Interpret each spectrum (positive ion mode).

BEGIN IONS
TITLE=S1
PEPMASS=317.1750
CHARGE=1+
257.154 100 C17H21O2+ loss of C2H4O2
317.175 52 precursor
299.165 28 C19H23O3+ loss of H2O
271.170 25 C18H23O2+ loss of CH2O2
229.159 20 C16H21O+ loss of C3H4O3
285.149 17 C18H21O3+ loss of CH4O
211.112 16 C15H15O+
171.117 16 C13H15+
211.148 16 C16H19+
257.119 16 C16H17O3+ loss of C3H8O
145.102 15 C11H13+
243.138 15 C16H19O2+ loss of C3H6O2
197.133 15 C15H17+
173.097 14
239.143 14 C17H19O+ loss of C2H6O3
119.086 14 C9H11+
107.086 14 C8H11+
187.112 14 C13H15O+
END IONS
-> The ion is C19H25O4+. Confidence 1.00. RT = 565 s

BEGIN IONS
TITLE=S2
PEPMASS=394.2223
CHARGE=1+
345.170 100 C20H25O5+ loss of CH7NO
359.186 75 C21H27O5+ loss of H2O + NH3
299.165 72 C19H23O3+ loss of C2H9NO3
377.196 68 C21H29O6+ loss of NH3
327.160 57 C20H23O4+ loss of CH9NO2
285.149 50 C18H21O3+
317.176 42 C19H25O4+ loss of C2H7NO2
331.190 39 C20H27O4+ loss of CH5NO2
257.154 39 C17H21O2+
281.155 35 C19H21O2+
243.138 31 C16H19O2+
239.143 30
267.138 30 C18H19O2+
253.159 29 C18H21O+
317.139 28 C18H21O5+ loss of C3H11NO
211.113 26 C15H15O+
313.144 25 C19H21O4+ loss of C2H11NO2
271.169 25 C18H23O2+
END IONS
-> Ion C21H32NO6+, likely [M+NH4]+ of C21H28O6; structure open. Confidence 0.97. RT = 565 s

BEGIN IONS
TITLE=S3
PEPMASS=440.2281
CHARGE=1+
391.175 100 C21H27O7+ loss of CH7NO
331.154 61 C19H23O5+
104.107 61
345.170 53 C20H25O5+ loss of C2H9NO3
313.143 46 C19H21O4+
373.163 45
285.149 44
359.149 42 C20H23O6+ loss of C2H11NO2
299.128 41
363.180 37 C20H27O6+ loss of C2H7NO2
423.201 37 C22H31O8+ loss of NH3
271.133 36
225.128 36 C16H17O+
303.160 33 C18H23O4+
341.138 33 C20H21O5+ loss of C2H13NO3
405.184 33
243.139 32 C16H19O2+
119.086 31 C9H11+
END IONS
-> The ion is C22H34NO8+. Confidence 1.00. RT = 566 s

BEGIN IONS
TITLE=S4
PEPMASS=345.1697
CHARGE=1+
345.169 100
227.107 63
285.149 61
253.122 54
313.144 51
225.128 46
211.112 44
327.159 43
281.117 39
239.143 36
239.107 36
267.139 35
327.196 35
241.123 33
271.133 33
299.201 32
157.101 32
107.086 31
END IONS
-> Unknown. RT = 566 s

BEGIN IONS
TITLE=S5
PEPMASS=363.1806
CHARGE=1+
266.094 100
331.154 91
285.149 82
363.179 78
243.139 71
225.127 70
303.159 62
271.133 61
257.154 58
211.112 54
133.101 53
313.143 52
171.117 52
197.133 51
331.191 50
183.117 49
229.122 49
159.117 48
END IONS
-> Not annotated. RT = 567 s

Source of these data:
Source given for the study: environmental samples
MS platform: Q Exactive
Study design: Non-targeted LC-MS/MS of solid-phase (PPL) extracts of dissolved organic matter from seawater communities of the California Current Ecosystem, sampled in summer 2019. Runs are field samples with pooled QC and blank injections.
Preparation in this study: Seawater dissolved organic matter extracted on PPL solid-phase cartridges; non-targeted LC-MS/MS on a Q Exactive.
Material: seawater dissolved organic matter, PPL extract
Extract: PPL solid-phase extraction
Setting: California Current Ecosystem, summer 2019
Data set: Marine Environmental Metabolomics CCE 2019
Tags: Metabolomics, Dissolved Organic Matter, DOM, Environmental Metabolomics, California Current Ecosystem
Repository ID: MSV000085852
